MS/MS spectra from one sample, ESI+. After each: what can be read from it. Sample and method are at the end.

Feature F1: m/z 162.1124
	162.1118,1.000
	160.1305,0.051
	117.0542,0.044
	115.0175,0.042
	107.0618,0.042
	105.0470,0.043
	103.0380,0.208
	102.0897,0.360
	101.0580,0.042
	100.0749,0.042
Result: The ion is C7H16NO3+. (p = 0.97). It comes off at 0.3 min.
Fragment ions: m/z 162.1118 C7H16NO3+ (precursor); m/z 117.0542 C5H9O3+ (loss of C2H7N); m/z 103.0380 C4H7O3+ (loss of C3H9N); m/z 102.0897 C5H12NO+ (loss of C2H4O2); m/z 100.0749 C5H10NO+ (loss of C2H6O2)

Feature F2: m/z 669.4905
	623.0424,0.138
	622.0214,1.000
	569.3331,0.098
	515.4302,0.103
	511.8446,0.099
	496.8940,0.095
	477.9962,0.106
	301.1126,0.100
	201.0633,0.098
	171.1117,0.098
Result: Unassigned. It comes off at 4.8 min.

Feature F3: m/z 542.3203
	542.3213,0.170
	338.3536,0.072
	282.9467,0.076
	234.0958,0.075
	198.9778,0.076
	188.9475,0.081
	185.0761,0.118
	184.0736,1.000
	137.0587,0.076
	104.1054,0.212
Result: lysophosphatidylcholine; LPC 20:5; C28H48NO7P; [M+H]+. The chain is known only by its carbons and double bonds. It comes off at 8.1 min.
Fragment ions: m/z 542.3213 C28H49NO7P+ (precursor); m/z 198.9778 C7H4O5P+; m/z 137.0587 C8H9O2+; m/z 104.1054 C5H14NO+

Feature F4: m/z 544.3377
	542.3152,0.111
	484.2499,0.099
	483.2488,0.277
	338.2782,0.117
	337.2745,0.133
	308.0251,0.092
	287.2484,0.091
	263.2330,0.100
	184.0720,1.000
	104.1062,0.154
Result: Fragments are those of a lysophosphatidylcholine. Mass fits LPC 20:4, C28H50NO7P, as [M+H]+. It comes off at 8.4 min.
Fragment ions: m/z 338.2782 C17H41NO3P+; m/z 337.2745 C21H37O3+; m/z 104.1062 C5H14NO+

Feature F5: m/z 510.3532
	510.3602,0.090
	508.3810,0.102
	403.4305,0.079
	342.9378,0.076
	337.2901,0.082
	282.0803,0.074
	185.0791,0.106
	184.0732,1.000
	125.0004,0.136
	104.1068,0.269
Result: Level 3: LPC 17:0 | C25H52NO7P | [M+H]+. The spectrum gives chain length, not branching or attachment site. It comes off at 9.1 min.
Fragment ions: m/z 125.0004 C2H6O4P+; m/z 104.1068 C5H14NO+

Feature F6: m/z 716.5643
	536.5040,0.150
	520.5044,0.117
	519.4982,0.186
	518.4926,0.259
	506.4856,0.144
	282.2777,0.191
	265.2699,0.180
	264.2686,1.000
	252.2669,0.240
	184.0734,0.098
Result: [M+H]+ of C40H77NO9. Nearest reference: HexCer 34:1;O3; the fit is partial. Sum composition; the individual chains are not resolved. Compound class: hexosylceramide. It comes off at 12.8 min.
Fragment ions: m/z 536.5040 C34H66NO3+; m/z 520.5044 C34H66NO2+; m/z 518.4926 C34H64NO2+; m/z 282.2777 C18H36NO+; m/z 264.2686 C18H34N+; m/z 252.2669 C17H34N+

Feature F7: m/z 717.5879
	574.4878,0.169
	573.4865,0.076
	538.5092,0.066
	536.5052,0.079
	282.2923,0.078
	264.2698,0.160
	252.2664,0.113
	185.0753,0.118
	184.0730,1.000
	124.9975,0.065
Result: Lipid: SM 35:1;O2 (C40H81N2O6P, [M+H]+). It comes off at 13.0 min.
Fragment ions: m/z 252.2664 C17H34N+; m/z 124.9975 C4HN2O3+

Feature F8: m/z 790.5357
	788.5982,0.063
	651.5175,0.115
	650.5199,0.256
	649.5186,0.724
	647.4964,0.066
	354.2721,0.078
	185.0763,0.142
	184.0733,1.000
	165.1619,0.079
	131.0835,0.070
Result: The ion is C45H77NO8P+. Class: Glycerophospholipids. (p = 1.00). It comes off at 13.2 min.
Fragment ions: m/z 649.5186 C43H69O4+

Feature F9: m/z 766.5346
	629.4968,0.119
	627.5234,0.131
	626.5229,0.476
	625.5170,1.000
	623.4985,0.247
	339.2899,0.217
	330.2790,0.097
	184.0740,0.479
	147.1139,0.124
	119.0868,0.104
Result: The ion is C43H77NO8P+. Class: Glycerophospholipids. (p = 0.95). It comes off at 13.3 min.
Fragment ions: m/z 625.5170 C41H69O4+; m/z 339.2899 C21H39O3+; m/z 330.2790 C22H36NO+

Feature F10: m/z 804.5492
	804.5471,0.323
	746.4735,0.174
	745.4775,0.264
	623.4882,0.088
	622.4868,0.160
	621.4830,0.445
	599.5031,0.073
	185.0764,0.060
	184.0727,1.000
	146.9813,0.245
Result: The ion is C44H80NNaO8P+. Class: Glycerophospholipids. (p = 0.98). It comes off at 13.3 min.
Fragment ions: m/z 804.5471 C44H80NNaO8P+ (precursor); m/z 746.4735 C40H70NNaO8P+ (loss of C4H10); m/z 745.4775 C41H71NaO8P+ (loss of C3H9N); m/z 146.9813 C2H5NaO4P+

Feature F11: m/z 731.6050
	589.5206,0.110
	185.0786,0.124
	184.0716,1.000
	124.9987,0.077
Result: SM 36:1;O2, C41H83N2O6P, [M+H]+; sphingomyelin by its class-specific fragments. Sum composition; the individual chains are not resolved. It comes off at 13.6 min.

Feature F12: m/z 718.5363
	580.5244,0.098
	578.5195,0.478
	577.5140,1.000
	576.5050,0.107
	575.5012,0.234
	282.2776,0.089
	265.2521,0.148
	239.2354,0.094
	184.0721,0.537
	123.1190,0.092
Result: The ion is C39H77NO8P+. Class: Glycerophospholipids. (p = 0.99). It comes off at 13.6 min.
Fragment ions: m/z 577.5140 C37H69O4+; m/z 575.5012 C37H67O4+; m/z 282.2776 C18H36NO+; m/z 265.2521 C18H33O+; m/z 239.2354 C16H31O+

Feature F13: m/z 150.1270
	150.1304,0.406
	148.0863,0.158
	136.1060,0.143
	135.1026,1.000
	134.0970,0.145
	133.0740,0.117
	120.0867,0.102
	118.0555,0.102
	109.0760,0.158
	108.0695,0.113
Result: The ion is C10H16N+. (p = 0.93). It comes off at 16.2 min.
Fragment ions: m/z 135.1026 C9H13N+•; m/z 134.0970 C9H12N+ (loss of CH4)

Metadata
Sample origin: Mus musculus
Acquired on: maXis
Study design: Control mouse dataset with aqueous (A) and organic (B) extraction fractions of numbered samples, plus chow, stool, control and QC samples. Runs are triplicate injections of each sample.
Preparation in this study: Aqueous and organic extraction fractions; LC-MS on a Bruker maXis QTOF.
Extract: aqueous
Study: Mouse dataset
